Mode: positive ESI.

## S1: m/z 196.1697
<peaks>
(51.0232 2) C4H3+
(53.0026 6) C3HO+
(53.0387 2) C4H5+
(55.0181 2) C3H3O+
(55.0546 20) C4H7+
(55.9345 1)
(56.0499 3) C3H6N+
(56.9651 2)
(67.0544 17) C5H7+
(69.0700 7) C5H9+
(70.0653 2) C4H8N+
(79.0543 6) C6H7+
(81.0699 9) C6H9+
(83.0857 3) C6H11+
(84.0444 8) C4H6NO+
(84.0807 2) C5H10N+
(91.0544 2) C7H7+
(93.0701 2) C7H9+
(95.0856 9) C7H11+
(110.9271 2)
(138.0662 2)
(181.1967 1)
(196.1698 100) C12H22NO+ precursor
</peaks>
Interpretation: C12H22NO+; most likely C12H21NO as [M+H]+. No structure assigned. (p = 0.74). Retention time: 5.1 min.
Chance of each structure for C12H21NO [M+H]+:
  5-[(E)-oct-1-enyl]pyrrolidin-2-one, CCCCCCC=CC1CCC(=O)N1: 16%
  none of these: 84%

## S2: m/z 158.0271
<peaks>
(50.0156 54) C4H2+•
(51.0234 47) C4H3+
(52.0266 2)
(53.0026 3)
(53.0390 59) C4H5+
(55.0182 2)
(55.9348 42)
(56.9652 1)
(58.0654 2)
(65.0024 6) C4HO+ (loss of C2H7NOS)
(71.9294 7)
(72.9372 11)
(77.0386 17) C6H5+ (loss of H3NO2S)
(78.9971 3)
(79.9802 2)
(81.0335 2)
(90.9477 6)
(95.0492 100) C6H7O+ (loss of HNOS)
(96.0523 8)
(97.0077 33)
(105.0449 17)
(106.9919 11)
(125.0025 20)
(128.9507 6)
(137.1110 1)
(141.0005 30) C6H5O2S+ (loss of NH3)
(146.9609 3)
(153.9564 2)
</peaks>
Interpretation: The ion is C6H8NO2S+. Likely class: Benzene and substituted derivatives. (p = 1.00). Retention time: 5.2 min.

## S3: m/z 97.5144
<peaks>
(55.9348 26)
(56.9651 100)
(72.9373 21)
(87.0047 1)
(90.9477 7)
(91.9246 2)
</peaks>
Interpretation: Not annotated. Retention time: 5.3 min.

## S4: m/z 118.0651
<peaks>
(50.0155 50) C4H2+•
(51.0234 97) C4H3+ (loss of C4H5N)
(53.0026 11)
(53.0390 45) C4H5+ (loss of C4H3N)
(55.0546 4)
(56.9651 4)
(58.0655 48)
(59.0732 10)
(59.9305 6)
(65.0024 14)
(66.0102 3)
(72.0446 4)
(72.0809 15)
(76.9332 3)
(77.0387 23) C6H5+ (loss of C2H3N)
(91.0543 5) C7H7+ (loss of HCN)
(91.9248 4)
(95.0492 89)
(96.0527 4)
(100.1122 4)
(105.0448 14)
(118.0651 100) C8H8N+ precursor
</peaks>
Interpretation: The ion is C8H8N+. (p = 0.99). Retention time: 5.3 min.

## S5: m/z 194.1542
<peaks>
(50.0154 6) C4H2+•
(51.0233 6) C4H3+
(53.0026 2) C3HO+
(55.0183 3) C3H3O+
(55.0546 5) C4H7+
(56.9650 5)
(58.0653 4) C3H8N+
(67.0544 10) C5H7+
(70.0652 5) C4H8N+
(79.0542 3) C6H7+
(81.0701 5) C6H9+
(84.0810 4) C5H10N+
(93.0697 4) C7H9+
(95.0491 5) C6H7O+ (loss of C6H13N)
(98.0601 4) C5H8NO+ (loss of C7H12)
(107.0493 10) C7H7O+ (loss of C5H13N)
(135.0439 4)
(194.1540 100) C12H20NO+ precursor
</peaks>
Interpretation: Tentative composition C12H20NO+. (p = 0.75). Retention time: 5.3 min.

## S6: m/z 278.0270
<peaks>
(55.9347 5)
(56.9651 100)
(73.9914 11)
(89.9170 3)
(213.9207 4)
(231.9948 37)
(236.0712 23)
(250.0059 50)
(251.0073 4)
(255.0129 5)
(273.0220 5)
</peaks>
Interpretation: No annotation. Retention time: 5.4 min.

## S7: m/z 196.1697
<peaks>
(51.0233 2) C4H3+
(53.0026 2) C3HO+
(53.0389 2) C4H5+
(55.0182 3) C3H3O+
(55.0546 20) C4H7+
(55.9347 2)
(56.0497 2) C3H6N+
(57.0701 2) C4H9+
(67.0544 15) C5H7+
(69.0700 7) C5H9+
(70.0651 2) C4H8N+
(79.0542 6) C6H7+
(81.0700 11) C6H9+
(83.0856 3) C6H11+
(84.0443 8) C4H6NO+
(91.0545 2) C7H7+
(93.0700 3) C7H9+
(95.0856 10) C7H11+
(150.9572 1)
(196.1697 100) C12H22NO+ precursor
</peaks>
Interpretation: C12H22NO+; most likely C12H21NO as [M+H]+. No structure assigned. (p = 0.75). Retention time: 5.5 min.
Chance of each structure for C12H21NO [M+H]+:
  5-[(E)-oct-1-enyl]pyrrolidin-2-one, CCCCCCC=CC1CCC(=O)N1: 17%
  none of these: 83%

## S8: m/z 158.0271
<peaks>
(50.0155 46) C4H2+•
(51.0233 39) C4H3+
(53.0026 5) C3HO+
(53.0390 48) C4H5+
(55.0183 1)
(55.9347 37)
(58.0655 1)
(65.0024 4) C4HO+ (loss of C2H7NOS)
(66.9865 1)
(72.9373 13)
(77.0387 14) C6H5+ (loss of H3NO2S)
(78.9971 2)
(81.0336 2)
(90.9476 3)
(91.9225 2)
(95.0492 100) C6H7O+ (loss of HNOS)
(96.0525 5)
(97.0077 35)
(105.0448 14)
(106.9783 1)
(106.9920 7)
(125.0025 21)
(125.9613 1)
(128.9508 4)
(135.9456 2)
(141.0007 26) C6H5O2S+ (loss of NH3)
(146.9615 2)
(153.9559 1)
</peaks>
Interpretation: The ion is C6H8NO2S+. Likely class: Benzene and substituted derivatives. (p = 1.00). Retention time: 5.5 min.

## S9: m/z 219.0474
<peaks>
(50.0155 49) C4H2+•
(51.0234 77) C4H3+
(53.0390 43) C4H5+
(56.9651 17)
(77.0386 8) C6H5+ phenyl
(95.0493 100) C6H7O+
(105.0446 15)
(114.9946 8)
(141.0004 43) C6H5O2S+ (*S(=O)(=O)c1ccccc1)
(172.9534 9)
(194.9427 9)
(219.0477 32) C12H11O2S+ precursor
</peaks>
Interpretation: [M+H]+ of C12H10O2S: Diphenylsulfone, O=S(=O)(c1ccccc1)c1ccccc1. Likely class: Benzene and substituted derivatives. (p = 0.93). Retention time: 5.6 min.
Chance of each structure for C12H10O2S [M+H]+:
  Diphenylsulfone, O=S(=O)(c1ccccc1)c1ccccc1: 93%
  none of these: 7%

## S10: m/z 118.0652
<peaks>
(50.0156 45) C4H2+•
(51.0234 98) C4H3+ (loss of C4H5N)
(52.0266 2)
(53.0026 5)
(53.0391 35) C4H5+ (loss of C4H3N)
(55.0183 3)
(55.0546 10)
(56.9650 5)
(58.0655 30)
(59.0733 5)
(59.9306 4)
(65.0024 12)
(65.0387 3)
(71.9292 2)
(72.0809 15)
(77.0387 19) C6H5+ (loss of C2H3N)
(81.0338 2)
(85.0735 2)
(91.0539 3)
(95.0492 87)
(96.0524 4)
(100.1122 4)
(105.0449 13)
(118.0652 100) C8H8N+ precursor
</peaks>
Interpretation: The ion is C8H8N+. (p = 0.99). Retention time: 5.7 min.

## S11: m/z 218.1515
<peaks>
(50.0156 62) C4H2+•
(51.0189 12)
(51.0234 97) C4H3+
(52.0266 31)
(53.0390 56) C4H5+
(54.0423 9)
(55.9350 4)
(56.9652 22)
(57.0701 8) C4H9+
(63.9426 5)
(91.0744 4)
(91.9222 7)
(95.0492 100) C6H7O+
(96.0525 45)
(105.0448 12)
(106.0487 5)
(141.0004 27)
(141.8434 5)
(142.9958 12)
(144.0000 19)
(160.0226 12)
(161.0259 12)
(202.0432 6)
(218.1519 82) C12H21NNaO+ precursor
</peaks>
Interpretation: The ion is C12H21NNaO+. Another ion of the same compound would help confirm this. (p = 0.96). Retention time: 5.7 min.

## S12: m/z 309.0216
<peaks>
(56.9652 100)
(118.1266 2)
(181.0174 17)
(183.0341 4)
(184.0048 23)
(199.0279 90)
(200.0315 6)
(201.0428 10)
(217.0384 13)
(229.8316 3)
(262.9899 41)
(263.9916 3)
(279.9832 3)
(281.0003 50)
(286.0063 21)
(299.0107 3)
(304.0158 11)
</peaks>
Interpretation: No confident match or formula. Retention time: 5.7 min.

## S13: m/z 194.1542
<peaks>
(51.0233 4) C4H3+
(53.0025 4) C3HO+
(55.0546 6) C4H7+
(56.0498 3) C3H6N+
(57.0701 2) C4H9+
(67.0544 12) C5H7+
(67.0602 2)
(70.0652 5) C4H8N+
(79.0542 3) C6H7+
(81.0698 3) C6H9+
(84.0807 4) C5H10N+
(91.0544 3) C7H7+
(91.9220 10)
(93.0700 4) C7H9+
(194.1541 100) C12H20NO+ precursor
</peaks>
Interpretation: The ion is C12H20NO+. (p = 0.98). Retention time: 5.7 min.
Chance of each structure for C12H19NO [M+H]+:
  1-azatricyclo[7.3.1.05,13]tridecan-2-one, O=C1CCC2CCCC3CCCN1C32: 18%
  none of these: 82%

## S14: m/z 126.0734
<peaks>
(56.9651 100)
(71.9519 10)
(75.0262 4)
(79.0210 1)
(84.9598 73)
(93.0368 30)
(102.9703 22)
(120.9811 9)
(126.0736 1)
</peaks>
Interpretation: No annotation. Retention time: 5.9 min.

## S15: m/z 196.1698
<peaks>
(53.0025 2) C3HO+
(53.0389 1) C4H5+
(55.0182 6) C3H3O+
(55.0546 17) C4H7+
(56.0498 2) C3H6N+
(57.0703 1) C4H9+
(67.0544 13) C5H7+
(69.0701 8) C5H9+
(70.0652 2) C4H8N+
(79.0540 2) C6H7+
(81.0700 9) C6H9+
(83.0854 2) C6H11+
(84.0444 6) C4H6NO+
(84.0808 1) C5H10N+
(89.0771 1)
(95.0854 9) C7H11+
(182.9311 1)
(188.8628 1)
(196.1699 100) C12H22NO+ precursor
</peaks>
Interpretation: C12H22NO+; most likely C12H21NO as [M+H]+. No structure assigned. (p = 0.75). Retention time: 5.9 min.
Chance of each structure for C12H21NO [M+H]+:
  5-[(E)-oct-1-enyl]pyrrolidin-2-one, CCCCCCC=CC1CCC(=O)N1: 16%
  none of these: 84%

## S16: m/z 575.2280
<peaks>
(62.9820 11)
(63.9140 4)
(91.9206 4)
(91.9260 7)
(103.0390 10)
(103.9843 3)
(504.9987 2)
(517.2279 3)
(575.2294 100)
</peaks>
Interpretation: Unknown. Retention time: 5.9 min.

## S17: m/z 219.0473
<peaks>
(50.0155 44) C4H2+•
(51.0233 55) C4H3+
(53.0390 40) C4H5+
(56.9651 29)
(57.0703 6)
(81.0333 6) C5H5O+
(95.0491 100) C6H7O+
(105.0445 9)
(141.0006 27) C6H5O2S+ (*S(=O)(=O)c1ccccc1)
(219.0476 30) C12H11O2S+ precursor
</peaks>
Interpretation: [M+H]+ of C12H10O2S: Diphenylsulfone, O=S(=O)(c1ccccc1)c1ccccc1. Likely class: Benzene and substituted derivatives. (p = 0.93). Retention time: 6.0 min.
Chance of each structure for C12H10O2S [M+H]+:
  Diphenylsulfone, O=S(=O)(c1ccccc1)c1ccccc1: 93%
  none of these: 7%

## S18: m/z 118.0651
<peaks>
(50.0156 45) C4H2+•
(51.0234 100) C4H3+ (loss of C4H5N)
(53.0025 6)
(53.0390 51) C4H5+ (loss of C4H3N)
(55.0182 2)
(55.0547 4)
(56.9650 6)
(58.0655 40)
(59.0732 4)
(59.9306 3)
(65.0025 6)
(72.0809 14)
(77.0387 19) C6H5+ (loss of C2H3N)
(95.0492 76)
(96.0527 4)
(100.1123 4)
(105.0449 15)
(118.0651 94) C8H8N+ precursor
</peaks>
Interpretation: The ion is C8H8N+. (p = 0.99). Retention time: 6.1 min.

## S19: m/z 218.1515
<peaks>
(50.0156 60) C4H2+•
(51.0233 96) C4H3+
(52.0267 25)
(53.0390 68) C4H5+
(54.0422 11)
(56.9651 10)
(57.0703 7) C4H9+
(77.0387 6) C6H5+
(91.9246 22)
(94.9753 5)
(95.0492 100) C6H7O+
(96.0527 37)
(105.0445 25)
(141.0004 20)
(142.9960 8)
(143.9997 23)
(160.0225 9)
(161.0264 24)
(172.9521 5)
(180.0633 5)
(218.1518 82) C12H21NNaO+ precursor
</peaks>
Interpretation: The ion is C12H21NNaO+. Another ion of the same compound would help confirm this. (p = 0.95). Retention time: 6.1 min.

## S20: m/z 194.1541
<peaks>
(50.0155 3) C4H2+•
(51.0233 11) C4H3+
(53.0389 3) C4H5+
(55.0546 6) C4H7+
(58.0654 2) C3H8N+
(66.9384 3)
(67.0544 10) C5H7+
(69.0701 2) C5H9+
(70.0653 5) C4H8N+
(79.0545 6) C6H7+
(81.0701 6) C6H9+
(84.0809 3) C5H10N+
(91.0542 4) C7H7+
(93.0698 3) C7H9+
(107.0490 6) C7H7O+ (loss of C5H13N)
(107.0855 3) C8H11+ (loss of C4H9NO)
(135.0438 3)
(194.1539 100) C12H20NO+ precursor
</peaks>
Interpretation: Tentative composition C12H20NO+. (p = 0.75). Retention time: 6.1 min.

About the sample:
Sample origin: Homo sapiens
Acquired on: Q Exactive
Clinical group: first episode psychosis
Material: plasma
Dataset: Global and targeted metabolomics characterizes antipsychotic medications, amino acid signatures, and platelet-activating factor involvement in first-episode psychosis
